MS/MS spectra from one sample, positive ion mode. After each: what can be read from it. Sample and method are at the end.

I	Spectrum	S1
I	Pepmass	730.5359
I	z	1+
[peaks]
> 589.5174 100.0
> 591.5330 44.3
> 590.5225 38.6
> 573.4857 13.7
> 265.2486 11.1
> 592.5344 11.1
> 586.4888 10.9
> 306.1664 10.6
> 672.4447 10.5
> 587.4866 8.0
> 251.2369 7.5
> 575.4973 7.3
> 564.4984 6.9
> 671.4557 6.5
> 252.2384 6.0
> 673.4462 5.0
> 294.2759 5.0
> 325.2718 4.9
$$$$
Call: [M+H]+ of PE 35:2, C40H76NO8P (rule-based lipid annotation). RT = 9.1 min.
Peaks:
- 251.2369 C17H31O+
- 564.4984 C35H66NO4+
- 573.4857 C37H65O4+
- 589.5174 C38H69O4+
- 591.5330 C38H71O4+

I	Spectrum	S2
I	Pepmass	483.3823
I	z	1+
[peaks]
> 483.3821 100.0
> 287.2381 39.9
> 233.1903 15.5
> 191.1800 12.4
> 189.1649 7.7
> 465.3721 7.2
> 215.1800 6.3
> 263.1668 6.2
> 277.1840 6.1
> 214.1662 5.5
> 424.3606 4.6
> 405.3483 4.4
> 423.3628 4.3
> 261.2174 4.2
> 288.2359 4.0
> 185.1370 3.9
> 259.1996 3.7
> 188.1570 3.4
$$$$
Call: The ion is C32H51O3+. (p = 0.96). RT = 9.8 min.
Peaks:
- 191.1800 C14H23+
- 215.1800 C16H23+
- 233.1903 C16H25O+
- 287.2381 C20H31O+
- 423.3628 C30H47O+
- 465.3721 C32H49O2+
- 483.3821 precursor

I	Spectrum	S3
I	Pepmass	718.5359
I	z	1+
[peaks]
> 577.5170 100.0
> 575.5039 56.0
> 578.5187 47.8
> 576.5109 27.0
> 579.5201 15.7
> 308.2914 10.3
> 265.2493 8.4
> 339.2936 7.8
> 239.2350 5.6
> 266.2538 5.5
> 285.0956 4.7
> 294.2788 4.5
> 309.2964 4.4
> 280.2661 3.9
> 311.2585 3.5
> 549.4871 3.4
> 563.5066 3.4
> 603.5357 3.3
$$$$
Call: Level 3: PE 34:1 | C39H76NO8P | [M+H]+. Only the total of carbons and double bonds is known. RT = 9.8 min.
Peaks:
- 294.2788 C19H36NO+
- 575.5039 C37H67O4+
- 576.5109 C33H71NO4P+
- 577.5170 C37H69O4+

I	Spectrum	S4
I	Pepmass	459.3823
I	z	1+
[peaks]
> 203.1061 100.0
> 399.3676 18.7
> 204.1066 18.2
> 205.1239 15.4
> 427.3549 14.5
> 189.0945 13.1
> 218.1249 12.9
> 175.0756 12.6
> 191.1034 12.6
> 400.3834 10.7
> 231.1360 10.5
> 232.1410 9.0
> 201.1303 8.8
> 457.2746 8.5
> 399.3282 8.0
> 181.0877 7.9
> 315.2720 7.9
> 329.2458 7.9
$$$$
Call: The ion is C30H51O3+. (p = 0.94). RT = 9.9 min.
Peaks:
- 175.0756 C11H11O2+
- 203.1061 C13H15O2+
- 329.2458 C22H33O2+
- 427.3549 C29H47O2+

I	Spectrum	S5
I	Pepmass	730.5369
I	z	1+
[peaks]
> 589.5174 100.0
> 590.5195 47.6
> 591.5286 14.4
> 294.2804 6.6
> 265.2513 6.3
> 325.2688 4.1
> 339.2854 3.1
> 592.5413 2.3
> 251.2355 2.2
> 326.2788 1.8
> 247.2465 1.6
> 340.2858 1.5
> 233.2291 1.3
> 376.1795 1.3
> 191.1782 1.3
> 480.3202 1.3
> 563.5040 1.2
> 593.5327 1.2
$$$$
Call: phosphatidylethanolamine; PE 35:2; C40H76NO8P; [M+H]+. RT = 10.1 min.
Peaks:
- 265.2513 C18H33O+
- 589.5174 C38H69O4+

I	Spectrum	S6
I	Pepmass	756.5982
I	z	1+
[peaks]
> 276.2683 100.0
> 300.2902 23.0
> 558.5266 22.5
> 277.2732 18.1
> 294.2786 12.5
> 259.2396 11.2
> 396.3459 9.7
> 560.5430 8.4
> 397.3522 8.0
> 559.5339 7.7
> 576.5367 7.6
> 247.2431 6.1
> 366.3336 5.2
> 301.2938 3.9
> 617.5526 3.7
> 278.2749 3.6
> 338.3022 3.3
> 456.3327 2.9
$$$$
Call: Ion C43H82NO9+, likely [M+H]+ of C43H81NO9; structure open. Likely class: Sphingolipids. (p = 0.99). RT = 10.2 min.
Peaks:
- 276.2683 C19H34N+
- 294.2786 C19H36NO+
- 300.2902 C18H38NO2+
- 396.3459 C24H46NO3+
- 558.5266 C37H68NO2+
- 576.5367 C37H70NO3+

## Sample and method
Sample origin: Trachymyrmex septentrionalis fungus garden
Instrument: maXis
Study design: Fungus garden samples from the ant Trachymyrmex septentrionalis were collected at several sites and extracted for untargeted LC-MS/MS. The data serve as a test set for the Network Annotation Propagation tool, with no experimental comparison.
Material: fungus garden
Extract: dichloromethane/methanol
Method: C18 reversed phase, ESI, maXis Q-TOF
Data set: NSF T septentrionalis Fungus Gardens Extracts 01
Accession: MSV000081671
